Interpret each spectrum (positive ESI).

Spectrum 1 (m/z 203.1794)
HIGH: m/z 203.1794 [C15H23+ precursor],147.1167 [C11H15+ (loss of C4H8)],133.1011 [C10H13+ (loss of C5H10)],119.0855 [C9H11+ (loss of C6H12)],95.0855 [C7H11+]
MID: m/z 175.1482 [C13H19+ (loss of C2H4)],161.1324 [C12H17+ (loss of C3H6)],121.1011,109.1011 [C8H13+ (loss of C7H10)],107.0854 [C8H11+ (loss of C7H12)],105.0698 [C8H9+ (loss of C7H14)],93.0699 [C7H9+],91.0542 [C7H7+],81.0700 [C6H9+],79.0543 [C6H7+],69.0702 [C5H9+],67.0546 [C5H7+]
LOW: m/z 159.1165 [C12H15+ (loss of C3H8)],145.1010 [C11H13+ (loss of C4H10)],135.1166 [C10H15+ (loss of C5H8)],123.1170 [C9H15+ (loss of C6H8)],55.0547 [C4H7+]
Result: The ion is C15H23+. (p = 1.00). Retention time: 6.0 min.

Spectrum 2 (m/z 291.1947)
HIGH: m/z 291.1945 [C18H27O3+ precursor],273.1847 [C18H25O2+ (loss of H2O)]
MID: m/z 245.1898 [C17H25O+ (loss of CH2O2)],227.1794 [C17H23+ (loss of CH2O2 + H2O)],193.1218,171.1166 [C13H15+],165.0910,161.1328 [C12H17+],149.0964 [C10H13O+],135.0803 [C9H11O+],133.1011 [C10H13+],121.1010,119.0856 [C9H11+],109.1011 [C8H13+],107.0854 [C8H11+],95.0855 [C7H11+],93.0698 [C7H9+],81.0700 [C6H9+],79.0543 [C6H7+],71.0857,67.0545 [C5H7+],55.0547 [C4H7+]
Result: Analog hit: FA 18:2;O3 | [M+H-2H2O]+ | delta -2.0157 | -H2. Ion formula C18H27O3+. Treat the relationship as a lead only. Retention time: 6.0 min.

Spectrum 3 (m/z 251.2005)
HIGH: m/z 251.2005 [C16H27O2+ precursor],141.0908 [C8H13O2+],109.1012 [C8H13+],95.0855 [C7H11+],81.0700 [C6H9+],67.0545 [C5H7+]
MID: m/z 233.1899 [C16H25O+ (loss of H2O)],215.1798 [C16H23+ (loss of 2 H2O)],135.1166 [C10H15+],133.1010 [C10H13+],123.1167 [C9H15+],121.1011,119.0854 [C9H11+],107.0855 [C8H11+],99.0804 [C6H11O+],97.0648 [C6H9O+],93.0699 [C7H9+],85.0648 [C5H9O+],79.0543 [C6H7+],71.0858 [C5H11+],69.0702 [C5H9+],57.0703 [C4H9+]
Result: The ion is C16H27O2+. Class: Fatty Acyls. (p = 1.00). Retention time: 6.1 min.

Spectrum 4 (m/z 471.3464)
HIGH: m/z 299.2578 [C18H35O3+],95.0855 [C7H11+]
MID: m/z 453.3401,173.0964 [C12H13O+],155.1426 [C10H19O+],155.0106,147.1164 [C11H15+],145.1007 [C11H13+],137.1322 [C10H17+],135.1165 [C10H15+],123.1165 [C9H15+],121.1012,119.0853 [C9H11+],109.1011 [C8H13+],107.0854 [C8H11+],105.0697 [C8H9+],97.1009 [C7H13+],83.0856 [C6H11+],81.0700 [C6H9+],71.0857 [C5H11+],69.0701 [C5H9+],57.0703 [C4H9+]
Result: The ion is C30H47O4+. (p = 1.00). Retention time: 5.9 min.

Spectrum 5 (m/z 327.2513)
HIGH: m/z 327.2539 [C19H35O4+ precursor],271.2264 [C16H31O3+ (loss of C3H4O)],123.1167 [C9H15+],111.1166 [C8H15+],109.1011 [C8H13+],97.1011 [C7H13+],95.0855 [C7H11+],85.0648 [C5H9O+],83.0856 [C6H11+],81.0700 [C6H9+],71.0493 [C4H7O+],69.0702 [C5H9+],67.0545 [C5H7+],57.0704 [C4H9+],57.0340 [C3H5O+]
MID: m/z 217.1952 [C16H25+],135.1168 [C10H15+],121.1009,107.0855 [C8H11+],99.0802 [C6H11O+],93.0700 [C7H9+],55.0547 [C4H7+]
Result: The ion is C19H35O4+. (p = 1.00). Retention time: 5.9 min.

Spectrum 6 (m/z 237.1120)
HIGH: m/z 209.1171 [C12H17O3+ (loss of CO)],111.0440 [C6H7O2+]
MID: m/z 237.1115 [C13H17O4+ precursor],191.1064 [C12H15O2+ (loss of CH2O2)],181.1221 [C11H17O2+ (loss of C2O2)],181.0495 [C9H9O4+ (loss of C4H8)],163.1116 [C11H15O+ (loss of C2H2O3)],153.0545 [C8H9O3+ (loss of C5H8O)],125.0597 [C7H9O2+],121.1012,107.0854 [C8H11+],95.0855 [C7H11+],93.0699 [C7H9+],83.0492 [C5H7O+],81.0701 [C6H9+],57.0704 [C4H9+]
LOW: m/z 149.0958 [C10H13O+ (loss of C3H4O3)],135.1167 [C10H15+],109.1013 [C8H13+],71.0858 [C5H11+],69.0702 [C5H9+],67.0546 [C5H7+]
Result: The ion is C13H17O4+. (p = 0.99). Retention time: 6.0 min.

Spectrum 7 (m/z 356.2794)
HIGH: m/z 356.2798 [C20H38NO4+ precursor],296.2584 [C18H34NO2+ (loss of C2H4O2)],140.1067 [C8H14NO+],128.1433 [C8H18N+],95.0854 [C7H11+]
MID: m/z 279.2319 [C18H31O2+ (loss of C2H7NO2)],278.2482 [C18H32NO+ (loss of C2H6O3)],261.2206 [C18H29O+ (loss of C2H9NO3)],251.2373 [C17H31O+],183.1377 [C11H19O2+],170.1537 [C10H20NO+],158.1174 [C8H16NO2+],142.1590 [C9H20N+],135.1167 [C10H15+],121.1010,109.1012 [C8H13+],93.0698 [C7H9+],83.0856 [C6H11+],81.0699 [C6H9+],69.0702 [C5H9+],67.0545 [C5H7+],60.0448 [C2H6NO+]
Result: C20H38NO4+; most likely C20H37NO4 as [M+H]+. No structure assigned. (p = 0.83). Retention time: 6.0 min.

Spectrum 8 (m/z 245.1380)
HIGH: m/z 245.1355 [C12H21O5+ precursor],189.1119 [C9H17O4+ (loss of C3H4O)],133.1010 [C10H13+],125.0960 [C8H13O+],107.0854 [C8H11+],97.1011 [C7H13+],83.0856 [C6H11+]
MID: m/z 175.1478,163.1480,161.1324,147.1165 [C11H15+ (loss of CH6O5)],121.1010,119.0854 [C9H11+],109.1011 [C8H13+],105.0699 [C8H9+],95.0854 [C7H11+],93.0698 [C7H9+],81.0700 [C6H9+],79.0543 [C6H7+],67.0545 [C5H7+],57.0339 [C3H5O+],55.0547 [C4H7+]
Result: The ion is C12H21O5+. (p = 1.00). Retention time: 5.9 min.

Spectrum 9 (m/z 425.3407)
HIGH: m/z 425.3464,306.2795,203.1791 [C15H23+],189.1635 [C14H21+],177.1634 [C13H21+],175.1480 [C13H19+],161.1322 [C12H17+],149.1324 [C11H17+],147.1168 [C11H15+],135.1167 [C10H15+],133.1011 [C10H13+],121.1009,119.0854 [C9H11+],109.1010 [C8H13+],107.0855 [C8H11+],95.0854 [C7H11+],93.0697 [C7H9+],81.0700 [C6H9+]
MID: m/z 201.1636 [C15H21+],163.1482 [C12H19+],145.1011 [C11H13+],105.0699 [C8H9+]
Result: Level 3: related to the [M+H-H2O]+ ion of Ursolic acid, CC1CCC2(C(=O)O)CCC3(C)C(=CCC4C5(C)CCC(O)C(C)(C)C5CCC43C)C2C1C, with -CH2 (-14.0157 Da). That gives C29H45O2+. Treat the relationship as a lead only. Retention time: 5.9 min.

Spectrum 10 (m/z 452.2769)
HIGH: m/z 311.2577 [C19H35O3+]
MID: m/z 452.2788 [C21H43NO7P+ precursor],399.3257,280.2627 [C18H34NO+],237.2216 [C16H29O+],97.1009 [C7H13+],95.0853 [C7H11+],83.0854 [C6H11+],69.0702 [C5H9+],62.0604 [C2H8NO+]
LOW: m/z 391.2237,381.3150,133.1010,129.0542,121.1011,109.1014,81.0700,73.0286,71.0858,57.0703,55.0547,55.0182
Result: Lipid: LPE 16:1 (C21H42NO7P, [M+H]+). Retention time: 6.1 min.

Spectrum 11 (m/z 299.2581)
HIGH: m/z 299.2578 [C18H35O3+ precursor],95.0854 [C7H11+],85.1012 [C6H13+],81.0700 [C6H9+],71.0857 [C5H11+],69.0701 [C5H9+],57.0703 [C4H9+]
MID: m/z 243.2317 [C15H31O2+ (loss of C3H4O)],179.0699,123.1166 [C9H15+],111.1166 [C8H15+],109.1011 [C8H13+],97.1012 [C7H13+],83.0856 [C6H11+],67.0545 [C5H7+],57.0339 [C3H5O+],55.0547 [C4H7+]
LOW: m/z 207.0656,137.1321 [C10H17+],133.1009 [C10H13+],107.0854 [C8H11+],105.0697 [C8H9+]
Result: The ion is C18H35O3+. (p = 1.00). Retention time: 5.8 min.

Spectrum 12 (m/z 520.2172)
HIGH: m/z 149.0596 [C9H9O2+]
MID: m/z 193.0857 [C11H13O3+],105.0334 [C7H5O+],99.0440 [C5H7O2+]
LOW: m/z 337.1275,293.1017,184.0731
Result: C26H34NO10+; most likely C26H30O10 as [M+NH4]+. No structure assigned. (p = 0.97). Retention time: 6.0 min.
Structure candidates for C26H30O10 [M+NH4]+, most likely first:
0.23 O=C(CCC(=O)OCCOCCOC(=O)c1ccccc1)OCCOCCOC(=O)c1ccccc1 (in silico)
0.77 not listed

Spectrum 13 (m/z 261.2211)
HIGH: m/z 261.2209 [C18H29O+ precursor],243.2107 [C18H27+ (loss of H2O)],215.1796 [C16H23+ (loss of C2H6O)],121.1011,107.0854 [C8H11+],95.0854 [C7H11+],93.0698 [C7H9+],81.0699 [C6H9+]
MID: m/z 173.1325 [C13H17+ (loss of C5H12O)],161.1326 [C12H17+],159.1167 [C12H15+],149.1322 [C11H17+],147.1168 [C11H15+],145.1010 [C11H13+],135.1166 [C10H15+],133.1012 [C10H13+],131.0855 [C10H11+],119.0854 [C9H11+],109.1011 [C8H13+],105.0697 [C8H9+],79.0544 [C6H7+],67.0545 [C5H7+]
Result: The ion is C18H29O+. Class: Fatty Acyls. (p = 1.00). Retention time: 5.9 min.

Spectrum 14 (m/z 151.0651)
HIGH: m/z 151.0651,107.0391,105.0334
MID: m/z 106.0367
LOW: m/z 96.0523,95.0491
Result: Not annotated. Retention time: 5.9 min.

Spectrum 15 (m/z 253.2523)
HIGH: m/z 253.2522 [C17H33O+ precursor],155.1430 [C10H19O+ (loss of C7H14)],141.1272 [C9H17O+],123.1167 [C9H15+],109.1012 [C8H13+],95.0855 [C7H11+],85.1012 [C6H13+],81.0700 [C6H9+],71.0858 [C5H11+],67.0545 [C5H7+],57.0703 [C4H9+]
MID: m/z 235.2419 [C17H31+ (loss of H2O)],137.1324 [C10H17+],111.1169 [C8H15+],97.1011 [C7H13+],83.0856 [C6H11+],73.0650 [C4H9O+],69.0702 [C5H9+],55.0547 [C4H7+]
LOW: m/z 85.0650,71.0495,59.0496
Result: The ion is C17H33O+. (p = 1.00). Retention time: 6.0 min.

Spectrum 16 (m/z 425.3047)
HIGH: m/z 425.3039 [C28H41O3+ precursor],407.2939 [C28H39O2+ (loss of H2O)],231.2107 [C17H27+],229.1950 [C17H25+],215.1793 [C16H23+],203.1794 [C15H23+],201.1272 [C14H17O+],189.1636 [C14H21+],187.1480 [C14H19+],177.1636 [C13H21+],175.1482 [C13H19+],161.1324 [C12H17+],149.1325 [C11H17+],135.1167 [C10H15+],133.1011 [C10H13+],123.1167 [C9H15+],121.1011,119.0855 [C9H11+],109.1011 [C8H13+],107.0854 [C8H11+],95.0855 [C7H11+],81.0700 [C6H9+]
Result: Ion formula probably C28H41O3+. (p = 0.77). Retention time: 6.0 min.

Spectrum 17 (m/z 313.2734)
HIGH: m/z 313.2723 [C19H37O3+ precursor],95.0855 [C7H11+],85.1012 [C6H13+],83.0856 [C6H11+],81.0700 [C6H9+],71.0858 [C5H11+],57.0704 [C4H9+]
MID: m/z 257.2477 [C16H33O2+ (loss of C3H4O)],123.1167 [C9H15+],109.1011 [C8H13+],97.1011 [C7H13+],69.0702 [C5H9+],67.0546 [C5H7+],57.0340 [C3H5O+],55.0547 [C4H7+]
LOW: m/z 137.1324 [C10H17+],121.1007,111.1166 [C8H15+],107.0853 [C8H11+],103.0754 [C5H11O2+],93.0700 [C7H9+],89.0598
Result: The ion is C19H37O3+. Class: Glycerolipids. (p = 1.00). Retention time: 6.1 min.

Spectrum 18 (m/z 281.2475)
HIGH: m/z 263.2013,207.0646,179.0701,161.1323,133.1010 [C10H13+],133.0647,125.0596 [C7H9O2+],123.1166 [C9H15+],121.1012,119.0854 [C9H11+],109.1012 [C8H13+],109.0283,97.1011 [C7H13+],95.0855 [C7H11+],93.0699 [C7H9+],83.0856 [C6H11+],81.0700 [C6H9+],71.0858 [C5H11+],69.0701 [C5H9+],67.0545 [C5H7+],57.0703 [C4H9+],55.0547 [C4H7+]
Result: The ion is C18H33O2+. Class: Fatty Acyls. (p = 1.00). Retention time: 5.8 min.

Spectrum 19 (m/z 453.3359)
HIGH: m/z 453.3375 [C30H45O3+ precursor],299.2578 [C18H35O3+],155.0102
MID: m/z 435.3264 [C30H43O2+ (loss of H2O)],435.2523,137.1325 [C10H17+],123.1166 [C9H15+],111.1166 [C8H15+],109.1011 [C8H13+],107.0853 [C8H11+],98.9841,97.1011 [C7H13+],95.0854 [C7H11+],85.1012 [C6H13+],83.0847 [C6H11+],81.0691 [C6H9+],71.0849 [C5H11+],69.0693 [C5H9+],67.0537 [C5H7+],57.0696 [C4H9+]
LOW: m/z 135.1167 [C10H15+],125.0962 [C8H13O+]
Result: The ion is C30H45O3+. (p = 0.93). Retention time: 5.9 min.
Structure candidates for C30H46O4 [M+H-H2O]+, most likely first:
0.11 enoxolone, CC1(C(=O)O)CCC2(C)CCC3(C)C(=CC(=O)C4C5(C)CCC(O)C(C)(C)C5CCC43C)C2C1
0.89 not listed

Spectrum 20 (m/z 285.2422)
HIGH: m/z 285.2426 [C17H33O3+ precursor],95.0855 [C7H11+],85.1012 [C6H13+],71.0858 [C5H11+],57.0703 [C4H9+]
MID: m/z 229.2164 [C14H29O2+ (loss of C3H4O)],211.2055 [C14H27O+ (loss of C3H6O2)],123.1167 [C9H15+],111.1166 [C8H15+],109.1011 [C8H13+],97.1011 [C7H13+],89.0597,83.0857 [C6H11+],81.0700 [C6H9+],69.0701 [C5H9+],67.0545 [C5H7+],57.0339 [C3H5O+],55.0547 [C4H7+]
LOW: m/z 145.1009,137.1326 [C10H17+],103.0752 [C5H11O2+],93.0699 [C7H9+]
Result: Lipid MG 14:0 (C17H34O4, [M+H-H2O]+), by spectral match. Retention time: 6.0 min.

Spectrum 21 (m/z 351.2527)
HIGH: m/z 351.2522 [C21H35O4+ precursor],277.2159 [C18H29O2+ (loss of C3H6O2)],179.1428 [C12H19O+],137.0959 [C9H13O+],135.1166 [C10H15+],121.1010,109.1011 [C8H13+],107.0854 [C8H11+],99.0804 [C6H11O+],95.0854 [C7H11+],93.0698 [C7H9+],83.0492 [C5H7O+],81.0700 [C6H9+],79.0543 [C6H7+],71.0858 [C5H11+],67.0545 [C5H7+]
MID: m/z 161.1323 [C12H17+],151.1115 [C10H15O+],133.1010 [C10H13+],119.0854 [C9H11+],97.0284 [C5H5O2+],55.0547 [C4H7+]
Result: The ion is C21H35O4+. (p = 1.00). Retention time: 6.1 min.

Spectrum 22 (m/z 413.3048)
HIGH: m/z 413.3054 [C27H41O3+ precursor],395.2931 [C27H39O2+ (loss of H2O)],95.0855 [C7H11+]
MID: m/z 253.1955,171.1166 [C13H15+],159.1167 [C12H15+],157.1011 [C12H13+],147.1168 [C11H15+],145.1010 [C11H13+],133.1013 [C10H13+],121.1013,119.0855 [C9H11+],115.0866,109.1011 [C8H13+],107.0856 [C8H11+],98.9838,97.1012,93.0698 [C7H9+],81.0700 [C6H9+],69.0701,67.0545 [C5H7+],55.0548
Result: Level 3: related to the [M+H-H2O]+ ion of 9-acetyl-17-hydroxy-10,14-dimethyl-20-oxahexacyclo[11.9.0.0<2,10>.0<4,9>.0<14, 19>.0<19,21>]docosane, CC(=O)C12CCCCC1CC1C3CC4OC45CC(O)CCC5(C)C3CCC12C, with +C2H4O (+44.0262 Da). That gives C27H41O3+. The formula is firmer than the structure. Retention time: 5.7 min.

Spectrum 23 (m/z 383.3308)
HIGH: m/z 383.3306 [C27H43O+ precursor]
MID: m/z 255.2105 [C19H27+],253.1950 [C19H25+],241.1946 [C18H25+],227.1793 [C17H23+],213.1634 [C16H21+],173.1321 [C13H17+],161.1323 [C12H17+],159.1166 [C12H15+],147.1166 [C11H15+],145.1010 [C11H13+],133.1010 [C10H13+],121.1011,119.0854 [C9H11+],109.1011 [C8H13+],107.0854 [C8H11+],105.0698 [C8H9+],95.0855 [C7H11+],93.0699 [C7H9+],83.0856 [C6H11+],81.0700 [C6H9+],69.0702 [C5H9+]
Result: The ion is C27H43O+. (p = 0.99). Retention time: 6.1 min.

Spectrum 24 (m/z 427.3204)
HIGH: m/z 427.3207 [C28H43O3+ precursor],409.3100 [C28H41O2+ (loss of H2O)],201.1272 [C14H17O+],199.1115 [C14H15O+]
MID: m/z 215.1430 [C15H19O+],203.1794 [C15H23+],203.1429 [C14H19O+],177.1636 [C13H21+],147.1166 [C11H15+],121.1010,109.1011 [C8H13+],107.0854 [C8H11+],95.0855 [C7H11+],93.0699 [C7H9+],81.0700 [C6H9+]
LOW: m/z 213.1272,187.1116 [C13H15O+],135.1167,133.1011 [C10H13+],123.1165,119.0855 [C9H11+],105.0698 [C8H9+]
Result: The ion is C28H43O3+. (p = 0.99). Retention time: 5.8 min.

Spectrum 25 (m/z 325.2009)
HIGH: m/z 237.1121 [C13H17O4+ (loss of C5H12O)],209.1171 [C12H17O3+]
MID: m/z 293.1743 [C17H25O4+ (loss of CH4O)],269.1382 [C14H21O5+ (loss of C4H8)],191.1064 [C12H15O2+],181.0495 [C9H9O4+],153.0545 [C8H9O3+],111.0440 [C6H7O2+],57.0703 [C4H9+]
LOW: m/z 325.2002 [C18H29O5+ precursor],251.1281,219.1013,181.1218,121.1012,115.0389,109.1011,95.0855,93.0701,81.0700
Result: Ion formula probably C18H29O5+. (p = 0.84). Retention time: 6.1 min.

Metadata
Source given for the study: environmental samples
Acquired on: Q Exactive
This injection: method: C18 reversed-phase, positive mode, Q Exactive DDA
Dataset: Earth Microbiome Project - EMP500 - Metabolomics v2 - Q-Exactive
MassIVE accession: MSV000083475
